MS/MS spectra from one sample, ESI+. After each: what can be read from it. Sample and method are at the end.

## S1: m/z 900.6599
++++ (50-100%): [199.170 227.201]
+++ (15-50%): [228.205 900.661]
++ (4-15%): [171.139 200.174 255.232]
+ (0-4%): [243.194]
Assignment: C46H94NO15+; most likely C46H90O15 as [M+NH4]+. No structure assigned. tR 498 s.
Peak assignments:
- 171.139 = C10H19O2+
- 199.170 = C12H23O2+
- 227.201 = C14H27O2+
- 255.232 = C16H31O2+
- 900.661 = precursor
Candidates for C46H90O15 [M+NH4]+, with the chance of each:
- CCCCCCCCCCCC(=O)OCCOCCOCCOCCOCCOCCOCCOCCOCCOCCOCCOCCOC(=O)CCCCCCCCC (0.48)
- CCCCCCCCCCCCCC(=O)OCCOCCOCCOCCOCCOCCOCCOCCOCCOCCOCCOCCOC(=O)CCCCCCC (in silico) (0.08)
- not listed (0.44)

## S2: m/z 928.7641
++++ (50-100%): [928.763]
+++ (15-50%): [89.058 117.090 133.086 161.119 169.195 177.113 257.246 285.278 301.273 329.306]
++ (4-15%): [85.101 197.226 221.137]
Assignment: Ion formula C50H106NO13+; adduct and structure open. Class: Organooxygen compounds. tR 592 s.
Peak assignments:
- 85.101 = C6H13+
- 117.090 = C6H13O2+
- 161.119 = C11H15N+•
- 169.195 = C12H25+
- 197.226 = C14H29+
- 257.246 = C16H33O2+
- 285.278 = C18H37O2+
- 301.273 = C18H37O3+
- 329.306 = C20H41O3+
- 928.763 = precursor

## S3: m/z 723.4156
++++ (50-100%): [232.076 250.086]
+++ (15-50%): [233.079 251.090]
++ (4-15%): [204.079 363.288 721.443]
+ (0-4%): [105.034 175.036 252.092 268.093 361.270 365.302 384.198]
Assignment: Ion formula C48H55N2O4+; adduct and structure open. tR 435 s.
Peak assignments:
- 232.076 = C16H10NO+
- 250.086 = C16H12NO2+
- 363.288 = C23H39O3+
Candidates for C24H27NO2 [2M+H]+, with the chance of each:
- Octocrylene, CCCCC(CC)COC(=O)C(C#N)=C(c1ccccc1)c1ccccc1 (0.30)
- 2-ethylhexyl 2-isocyano-3,3-diphenylprop-2-enoate, [C-]#[N+]C(C(=O)OCC(CC)CCCC)=C(c1ccccc1)c1ccccc1 (0.06)
- octan-2-yl 2-cyano-3,3-diphenylprop-2-enoate, CCCCCCC(C)OC(=O)C(C#N)=C(c1ccccc1)c1ccccc1 (0.05)
- octyl 2-cyano-3,3-diphenylprop-2-enoate, CCCCCCCCOC(=O)C(C#N)=C(c1ccccc1)c1ccccc1 (0.03)
- not listed (0.56)

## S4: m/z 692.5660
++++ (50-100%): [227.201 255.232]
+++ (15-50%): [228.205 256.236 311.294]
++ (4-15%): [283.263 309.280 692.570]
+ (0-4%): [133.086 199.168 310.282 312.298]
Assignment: C38H78NO9+; most likely C38H74O9 as [M+NH4]+. No structure assigned. tR 559 s.
Peak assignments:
- 227.201 = C14H27O2+
- 255.232 = C16H31O2+
- 283.263 = C18H35O2+
- 309.280 = C20H37O2+
- 311.294 = C20H39O2+
- 692.570 = precursor
Candidates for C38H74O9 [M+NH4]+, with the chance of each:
- CCCCCCCCCCCCCC(=O)OCCOCCOCCOCCOCCOCCOC(=O)CCCCCCCCCCC (in silico) (0.22)
- not listed (0.78)

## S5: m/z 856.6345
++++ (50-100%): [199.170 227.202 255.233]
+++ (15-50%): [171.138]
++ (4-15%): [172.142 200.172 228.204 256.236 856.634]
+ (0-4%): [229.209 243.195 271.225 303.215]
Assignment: C44H90NO14+; most likely C44H86O14 as [M+NH4]+. No structure assigned. tR 501 s.
Peak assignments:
- 171.138 = C10H19O2+
- 199.170 = C12H23O2+
- 227.202 = C14H27O2+
- 255.233 = C16H31O2+
- 856.634 = precursor
Candidates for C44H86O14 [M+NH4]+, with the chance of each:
- CCCCCCCCCCCC(=O)OCCOCCOCCOCCOCCOCCOCCOCCOCCOCCOCCOC(=O)CCCCCCCCC (0.25)
- CCCCCCCCCCCCCC(=O)OCCOCCOCCOCCOCCOCCOCCOCCOCCOCCOCCOC(=O)CCCCCCC (in silico) (0.16)
- not listed (0.59)

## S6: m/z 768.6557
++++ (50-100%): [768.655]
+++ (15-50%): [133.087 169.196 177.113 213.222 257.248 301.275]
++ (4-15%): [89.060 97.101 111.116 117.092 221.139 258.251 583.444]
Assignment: C42H90NO10+; most likely C42H86O10 as [M+NH4]+. No structure assigned. Class: Organooxygen compounds. tR 570 s.
Peak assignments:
- 97.101 = C7H13+
- 111.116 = C8H15+
- 117.092 = C6H13O2+
- 169.196 = C12H25+
- 213.222 = C14H29O+
- 257.248 = C16H33O2+
- 301.275 = C18H37O3+
- 583.444 = C30H63O10+ (loss of C12H27N)
- 768.655 = precursor
Candidates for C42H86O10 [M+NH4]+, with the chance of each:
- CCCCCCCCCCCCOCCOCCOCCOCCOCCOCCOCCOCCOCCOCCCCCCCCCCCC (0.48)
- CCCCCCCCCCCCCCCCCCCCCCCCOCCOCCOCCOCCOCCOCCOCCOCCOCCO (0.05)
- not listed (0.47)

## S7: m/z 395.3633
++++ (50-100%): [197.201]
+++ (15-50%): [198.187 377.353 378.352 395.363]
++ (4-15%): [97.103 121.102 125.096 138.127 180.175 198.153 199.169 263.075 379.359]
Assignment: Ion formula C24H47N2O2+; adduct and structure open. tR 334 s.
Peak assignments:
- 121.102 = C9H13+
- 125.096 = C8H13O+
- 138.127 = C9H16N+
- 180.175 = C12H22N+
- 197.201 = C12H25N2+ (loss of C12H22O2)
- 199.169 = C12H23O2+ (loss of C12H24N2)
- 377.353 = C24H45N2O+ (loss of H2O)
- 395.363 = precursor
Candidates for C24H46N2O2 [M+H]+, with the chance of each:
- 1,14-diazacyclohexacosane-2,15-dione, O=C1CCCCCCCCCCCNC(=O)CCCCCCCCCCCN1 (0.20)
- not listed (0.80)

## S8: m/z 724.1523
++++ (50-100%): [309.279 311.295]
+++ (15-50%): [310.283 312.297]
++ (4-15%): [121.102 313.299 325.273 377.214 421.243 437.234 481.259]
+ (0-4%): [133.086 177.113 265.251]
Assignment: No confident match or formula. tR 556 s.

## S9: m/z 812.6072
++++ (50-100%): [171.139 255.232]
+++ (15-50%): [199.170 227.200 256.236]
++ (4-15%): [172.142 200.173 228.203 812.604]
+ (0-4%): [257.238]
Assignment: C42H86NO13+; most likely C42H82O13 as [M+NH4]+. No structure assigned. tR 504 s.
Peak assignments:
- 171.139 = C10H19O2+
- 199.170 = C12H23O2+
- 227.200 = C14H27O2+
- 255.232 = C16H31O2+
- 812.604 = precursor
Candidates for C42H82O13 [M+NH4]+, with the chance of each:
- CCCCCCCCCCCC(=O)OCCOCCOCCOCCOCCOCCOCCOCCOCCOCCOC(=O)CCCCCCCCC (0.32)
- CCCCCCCCCCCCCC(=O)OCCOCCOCCOCCOCCOCCOCCOCCOCCOCCOC(=O)CCCCCCC (in silico) (0.09)
- not listed (0.59)

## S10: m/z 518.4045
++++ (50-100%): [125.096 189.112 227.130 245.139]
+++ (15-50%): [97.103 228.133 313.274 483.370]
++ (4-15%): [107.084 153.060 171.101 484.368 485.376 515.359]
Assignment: Ion formula C28H56NO7+; adduct and structure open. tR 465 s.
Peak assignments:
- 125.096 = C8H13O+
- 171.101 = C9H15O3+
- 189.112 = C9H17O4+
- 227.130 = C15H17NO+•
- 245.139 = C12H21O5+
- 313.274 = C19H37O3+
- 483.370 = C28H51O6+ (loss of H2O + NH3)

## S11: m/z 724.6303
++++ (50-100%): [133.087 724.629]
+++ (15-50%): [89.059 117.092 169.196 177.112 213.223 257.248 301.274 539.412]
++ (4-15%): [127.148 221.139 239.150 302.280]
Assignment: C40H86NO9+; most likely C40H82O9 as [M+NH4]+. No structure assigned. tR 575 s.
Peak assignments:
- 117.092 = C6H13O2+
- 127.148 = C9H19+
- 169.196 = C12H25+
- 213.223 = C14H29O+
- 239.150 = C10H23O6+
- 257.248 = C16H33O2+
- 301.274 = C18H37O3+
- 539.412 = C28H59O9+ (loss of C12H27N)
- 724.629 = precursor
Candidates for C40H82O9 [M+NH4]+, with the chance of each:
- CCCCCCCCCCCCOCCOCCOCCOCCOCCOCCOCCOCCOCCCCCCCCCCCC (0.49)
- not listed (0.51)

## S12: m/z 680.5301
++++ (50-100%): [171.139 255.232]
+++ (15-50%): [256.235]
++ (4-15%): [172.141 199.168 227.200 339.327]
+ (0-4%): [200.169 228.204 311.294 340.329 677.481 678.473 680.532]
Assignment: C36H74NO10+; most likely C36H70O10 as [M+NH4]+. No structure assigned. tR 513 s.
Peak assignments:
- 171.139 = C10H19O2+
- 227.200 = C14H27O2+
- 255.232 = C16H31O2+
- 339.327 = C22H43O2+
- 680.532 = precursor
Candidates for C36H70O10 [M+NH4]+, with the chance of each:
- CCCCCCCCCCCCCC(=O)OCCOCCOCCOCCOCCOCCOCCOC(=O)CCCCCCC (in silico) (0.20)
- not listed (0.80)

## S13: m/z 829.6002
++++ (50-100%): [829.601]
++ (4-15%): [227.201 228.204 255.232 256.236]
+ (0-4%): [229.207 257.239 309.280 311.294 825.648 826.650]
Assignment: C44H86NaO12+; most likely C44H86O12 as [M+Na]+. No structure assigned. This ion alone may not settle the call. tR 550 s.
Peak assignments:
- 227.201 = C14H27O2+
- 255.232 = C16H31O2+
- 309.280 = C20H37O2+
- 311.294 = C20H39O2+
- 829.601 = precursor

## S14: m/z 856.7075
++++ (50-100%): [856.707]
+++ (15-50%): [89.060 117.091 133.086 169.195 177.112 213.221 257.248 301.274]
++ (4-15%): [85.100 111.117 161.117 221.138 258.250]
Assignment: C46H98NO12+; most likely C46H94O12 as [M+NH4]+. No structure assigned. tR 565 s.
Peak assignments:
- 85.100 = C6H13+
- 111.117 = C8H15+
- 117.091 = C6H13O2+
- 161.117 = C8H17O3+
- 169.195 = C12H25+
- 213.221 = C14H29O+
- 257.248 = C16H33O2+
- 301.274 = C18H37O3+
- 856.707 = precursor
Candidates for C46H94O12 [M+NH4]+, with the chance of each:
- CCCCCCCCCCCCOCCOCCOCCOCCOCCOCCOCCOCCOCCOCCOCCOCCCCCCCCCCCC (0.30)
- not listed (0.70)

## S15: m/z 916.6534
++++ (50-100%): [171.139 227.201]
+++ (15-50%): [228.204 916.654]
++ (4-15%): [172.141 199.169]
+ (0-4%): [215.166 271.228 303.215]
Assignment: C46H94NO16+; most likely C46H90O16 as [M+NH4]+. No structure assigned. tR 471 s.
Peak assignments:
- 171.139 = C10H19O2+
- 199.169 = C12H23O2+
- 227.201 = C14H27O2+
- 916.654 = precursor
Candidates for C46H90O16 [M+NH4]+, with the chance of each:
- CCCCCCCCCCCC(=O)OCCOCCOCCOCCOCCOCCOCCOCCOCCOCCOCCOCCOCCOC(=O)CCCCCCC (in silico) (0.22)
- not listed (0.78)

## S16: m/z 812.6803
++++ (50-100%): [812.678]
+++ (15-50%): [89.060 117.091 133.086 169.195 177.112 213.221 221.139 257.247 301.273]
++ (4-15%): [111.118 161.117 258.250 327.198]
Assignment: C44H94NO11+; most likely C44H90O11 as [M+NH4]+. No structure assigned. tR 567 s.
Peak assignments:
- 117.091 = C6H13O2+
- 161.117 = C8H17O3+
- 169.195 = C12H25+
- 213.221 = C14H29O+
- 257.247 = C16H33O2+
- 301.273 = C18H37O3+
- 812.678 = precursor
Candidates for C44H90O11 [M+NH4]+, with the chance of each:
- CCCCCCCCCCCCOCCOCCOCCOCCOCCOCCOCCOCCOCCOCCOCCCCCCCCCCCC (0.48)
- not listed (0.52)

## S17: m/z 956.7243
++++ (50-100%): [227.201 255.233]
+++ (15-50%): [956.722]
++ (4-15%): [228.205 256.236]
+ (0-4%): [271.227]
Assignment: C50H102NO15+; most likely C50H98O15 as [M+NH4]+. No structure assigned. tR 544 s.
Peak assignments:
- 227.201 = C14H27O2+
- 255.233 = C16H31O2+
- 956.722 = precursor
Candidates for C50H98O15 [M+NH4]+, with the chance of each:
- CCCCCCCCCCCCCC(=O)OCCOCCOCCOCCOCCOCCOCCOCCOCCOCCOCCOCCOC(=O)CCCCCCCCCCC (in silico) (0.22)
- not listed (0.78)

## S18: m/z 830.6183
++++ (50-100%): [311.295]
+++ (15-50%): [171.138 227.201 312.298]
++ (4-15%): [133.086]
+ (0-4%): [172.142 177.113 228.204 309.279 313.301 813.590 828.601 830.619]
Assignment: C42H88NO14+; most likely C42H84O14 as [M+NH4]+. No structure assigned. tR 477 s.
Peak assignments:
- 133.086 = C6H13O3+
- 171.138 = C10H19O2+
- 227.201 = C14H27O2+
- 311.295 = C20H39O2+
- 830.619 = precursor
Candidates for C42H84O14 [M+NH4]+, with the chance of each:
- CCCCCCCCCCCCCCCCCC(=O)OCCOCCOCCOCCOCCOCCOCCOCCOCCOCCOCCOCCO (0.49)
- CC(CCC(C(=O)OCCOCCOCCOCCOCCOCCOCCOCCOCCOCCOCCOCCO)C(C)CC(C)(C)C)CC(C)(C)C (0.03)
- not listed (0.48)

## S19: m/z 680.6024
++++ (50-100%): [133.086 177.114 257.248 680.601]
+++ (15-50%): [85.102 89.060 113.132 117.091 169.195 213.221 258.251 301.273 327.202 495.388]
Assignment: Ion formula C38H82NO8+; adduct and structure open. Class: Organooxygen compounds. tR 579 s.
Peak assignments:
- 85.102 = C6H13+
- 113.132 = C8H17+
- 117.091 = C6H13O2+
- 169.195 = C12H25+
- 213.221 = C14H29O+
- 257.248 = C16H33O2+
- 301.273 = C18H37O3+
- 327.202 = C14H31O8+
- 495.388 = C26H55O8+ (loss of C12H27N)
- 680.601 = precursor

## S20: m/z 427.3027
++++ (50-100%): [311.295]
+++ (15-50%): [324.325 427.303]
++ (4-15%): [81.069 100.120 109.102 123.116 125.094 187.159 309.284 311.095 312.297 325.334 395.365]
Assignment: C22H44NaO6+; most likely C22H44O6 as [M+Na]+. No structure assigned. This ion alone may not settle the call. tR 409 s.
Peak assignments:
- 81.069 = C6H9+
- 109.102 = C8H13+
- 123.116 = C9H15+
- 125.094 = C6H14NaO+
- 311.295 = C20H39O2+ (loss of C2H5NaO4)
- 427.303 = precursor

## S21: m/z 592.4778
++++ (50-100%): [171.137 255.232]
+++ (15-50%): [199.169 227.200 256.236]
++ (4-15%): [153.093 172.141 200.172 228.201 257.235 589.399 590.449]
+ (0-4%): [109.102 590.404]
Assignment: C32H66NO8+; most likely C32H62O8 as [M+NH4]+. No structure assigned. tR 518 s.
Peak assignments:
- 171.137 = C10H19O2+
- 199.169 = C12H23O2+
- 227.200 = C14H27O2+
- 255.232 = C16H31O2+
Candidates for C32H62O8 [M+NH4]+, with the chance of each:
- CCCCCCCCCCCCCC(=O)OCCOCCOCCOCCOCCOC(=O)CCCCCCC (in silico) (0.20)
- CCCCCCCCCCCC(=O)OCCOCCOCCOCCOCCOC(=O)CCCCCCCCC (0.04)
- not listed (0.76)

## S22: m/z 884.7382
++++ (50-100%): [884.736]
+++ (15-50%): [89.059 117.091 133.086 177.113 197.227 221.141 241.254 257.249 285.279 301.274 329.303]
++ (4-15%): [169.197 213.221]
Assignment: Ion formula C48H102NO12+; adduct and structure open. tR 595 s.
Peak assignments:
- 117.091 = C6H13O2+
- 197.227 = C14H29+
- 213.221 = C14H29O+
- 241.254 = C16H33O+
- 285.279 = C18H37O2+
- 301.274 = C18H37O3+
- 329.303 = C20H41O3+
- 884.736 = precursor

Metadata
Organism or sample type: Homo sapiens
Instrument: maXis
Study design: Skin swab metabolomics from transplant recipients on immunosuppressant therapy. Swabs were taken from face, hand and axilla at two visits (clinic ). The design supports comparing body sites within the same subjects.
Sample: treatment: immunosuppressant therapy after organ transplant; clinical group: transplant recipients, chronic illness; method: reverse phase C18, ESI positive, maXis Impact HD; side: Right; time: clinic visit; extract: methanol 100%; material: face skin swab
Data set: ImmunosuppressantStudy Skin mzXML PUBLIC
